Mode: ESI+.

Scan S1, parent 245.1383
72.0811; 0.017
79.0544; 0.012
93.0699; 0.011
107.0857; 0.011
119.0856; 0.057 C9H11+
121.1012; 1.000
122.1045; 0.108
131.0855; 0.029
135.1168; 0.044 C10H15+
145.1012; 0.039
149.0962; 0.056 C10H13O+ loss of C2H8O4
163.1119; 0.242 C11H15O+ loss of CH6O4
164.1152; 0.033
167.1068; 0.022
181.1223; 0.168 C11H17O2+ loss of CH2O2 + H2O
182.1258; 0.025
191.1067; 0.258 C12H15O2+ loss of 3 H2O
192.1101; 0.043
209.1172; 0.089 C12H17O3+ loss of 2 H2O
210.1207; 0.014
227.1280; 0.148 C12H19O4+ loss of H2O
228.1314; 0.025
Assignment: Likely formula C12H20O5 ([M+H]+, ion C12H21O5+). Eluted at 133 s.

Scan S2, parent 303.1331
70.0654; 0.106 C4H8N+
72.0812; 0.062 C4H10N+
84.0809; 0.157 C5H10N+
86.0966; 0.302 C5H12N+
107.0490; 0.062 C7H7O+
110.0714; 0.108
112.0758; 0.062 C6H10NO+
116.0708; 0.061 C5H10NO2+
132.1022; 0.060 C6H14NO2+
140.0706; 0.112 C7H10NO2+
141.0783; 0.077
142.0866; 0.270 C7H12NO2+
143.1181; 0.271
162.0551; 1.000 C9H8NO2+
163.0586; 0.090
171.1133; 0.073 C8H15N2O2+
180.1017; 0.116 C10H14NO2+
239.1701; 0.096
257.1826; 0.145
258.1111; 0.075 C15H16NO3+ loss of CH3NO
261.1227; 0.108 C14H17N2O3+ loss of C2H2O
303.1342; 0.226 C16H19N2O4+ precursor
Assignment: Likely formula C16H18N2O4 ([M+H]+, ion C16H19N2O4+). Eluted at 131 s.

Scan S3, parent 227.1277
79.0544; 0.013
93.0699; 0.014
107.0856; 0.010
119.0856; 0.054 C9H11+
121.1012; 1.000
122.1045; 0.109
131.0855; 0.023
135.1167; 0.043 C10H15+ loss of C2H4O4
145.1012; 0.037
149.0961; 0.046 C10H13O+ loss of C2H6O3
163.1118; 0.226 C11H15O+ loss of CH2O2 + H2O
164.1152; 0.031
167.1068; 0.018
181.1223; 0.145 C11H17O2+ loss of CH2O2
182.1258; 0.021
191.1066; 0.210 C12H15O2+ loss of 2 H2O
192.1099; 0.033
209.1173; 0.061 C12H17O3+ loss of H2O
227.1279; 0.099 C12H19O4+ precursor
Assignment: The ion is C12H19O4+. Eluted at 132 s.

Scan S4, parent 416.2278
70.0656; 0.164
81.0700; 0.169 C6H9+
84.0809; 0.243
86.0966; 0.185
116.0707; 0.158
119.0855; 0.127 C9H11+
123.1169; 0.452 C9H15+
145.0497; 0.178 C6H9O4+
159.0656; 0.167 C7H11O4+
202.1074; 1.000 C9H16NO4+
216.1233; 0.653 C10H18NO4+
271.1690; 0.252 C18H23O2+
289.1792; 0.241 C18H25O3+
317.1748; 0.538 C19H25O4+ loss of CH9NO4
318.1774; 0.141
345.1701; 0.482 C20H25O5+ loss of H9NO3
346.1747; 0.131
363.1808; 0.435 C20H27O6+ loss of 2 H2O + NH3
364.1835; 0.121
381.1911; 0.840 C20H29O7+ loss of H2O + NH3
382.1942; 0.207
416.2281; 0.606 C20H34NO8+ precursor
Assignment: The ion is C20H34NO8+. Eluted at 129 s.

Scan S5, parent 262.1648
81.0700; 0.012
84.0809; 0.014
93.0700; 0.016
119.0856; 0.049 C9H11+
121.1013; 1.000
122.1046; 0.100
131.0854; 0.019
135.1170; 0.031
145.1012; 0.028
149.0962; 0.032
149.1328; 0.018
163.1120; 0.191 C11H15O+ loss of CH9NO4
164.1155; 0.028
167.1067; 0.013
181.1224; 0.255 C11H17O2+ loss of CH7NO3
182.1260; 0.033
191.1067; 0.318 C12H15O2+ loss of H9NO3
192.1101; 0.049
209.1174; 0.179 C12H17O3+ loss of 2 H2O + NH3
210.1207; 0.025
227.1281; 0.607 C12H19O4+ loss of H2O + NH3
228.1314; 0.095
Assignment: Likely formula C12H20O5 ([M+NH4]+, ion C12H24NO5+). Eluted at 133 s.

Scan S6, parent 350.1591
70.0662; 0.059
84.0810; 0.065
86.0966; 0.068
114.0663; 0.390
116.0708; 0.065
123.0441; 0.265 C7H7O2+
145.0651; 0.100 C10H9O+
149.0599; 0.678 C9H9O2+
150.0635; 0.059
161.0596; 0.056 C10H9O2+
179.0706; 0.054 C10H11O3+
187.0755; 0.240 C12H11O2+
205.0860; 0.166 C12H13O3+
249.1236; 0.086
251.1066; 0.041 C17H15O2+ loss of CH9NO4
255.1019; 0.040 C16H15O3+ loss of C2H9NO3
271.0603; 0.120
279.1011; 0.370 C18H15O3+ loss of H9NO3
280.1049; 0.073
297.1117; 1.000 C18H17O4+ loss of 2 H2O + NH3
298.1149; 0.225
333.1339; 0.068 C18H21O6+ loss of NH3
Assignment: Likely formula C18H20O6 ([M+NH4]+, ion C18H24NO6+). Eluted at 130 s.

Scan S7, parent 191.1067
67.0546; 0.084 C5H7+
79.0545; 0.130 C6H7+
81.0700; 0.045 C6H9+
91.0543; 0.052 C7H7+
93.0700; 0.125 C7H9+ loss of C5H6O2
105.0699; 0.042 C8H9+ loss of C4H6O2
107.0855; 0.122 C8H11+ loss of C4H4O2
119.0856; 0.177 C9H11+ loss of C3H4O2
121.1013; 0.076
131.0857; 0.313 C10H11+ loss of C2H4O2
135.1169; 0.376 C10H15+ loss of C2O2
136.1204; 0.042
139.9821; 0.045
145.1013; 0.288 C11H13+ loss of CH2O2
146.0601; 0.140
147.0802; 0.048 C10H11O+ loss of C2H4O
149.0963; 0.202 C10H13O+ loss of C2H2O
163.1120; 1.000 C11H15O+ loss of CO
164.1153; 0.144
167.9772; 0.086
173.0962; 0.064 C12H13O+ loss of H2O
191.1068; 0.278 C12H15O2+ precursor
Assignment: The ion is C12H15O2+. Eluted at 133 s.

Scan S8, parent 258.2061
58.0656; 0.007
67.0546; 0.005
70.0655; 0.029 C4H8N+
81.0700; 0.014
95.0855; 0.014
222.1855; 0.078 C14H24NO+ loss of 2 H2O
223.1889; 0.012
240.1959; 0.408 C14H26NO2+ loss of H2O
241.1992; 0.072
258.2063; 1.000 C14H28NO3+ precursor
Assignment: Likely formula C14H27NO3 ([M+H]+, ion C14H28NO3+). Eluted at 129 s.
Chance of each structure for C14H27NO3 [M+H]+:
  CC1NC(CCCCCCCC(=O)O)CCC1O, p=21%
  other, p=79%

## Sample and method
Source: Mus musculus
Instrument: Q Exactive
Study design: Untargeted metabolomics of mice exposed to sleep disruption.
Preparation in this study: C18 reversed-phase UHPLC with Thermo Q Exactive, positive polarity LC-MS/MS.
Strain: C57BL/6N
Treatment: sleep disruption (group not specified)
Method: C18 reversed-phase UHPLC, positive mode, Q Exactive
Project: ONR MouseStudy
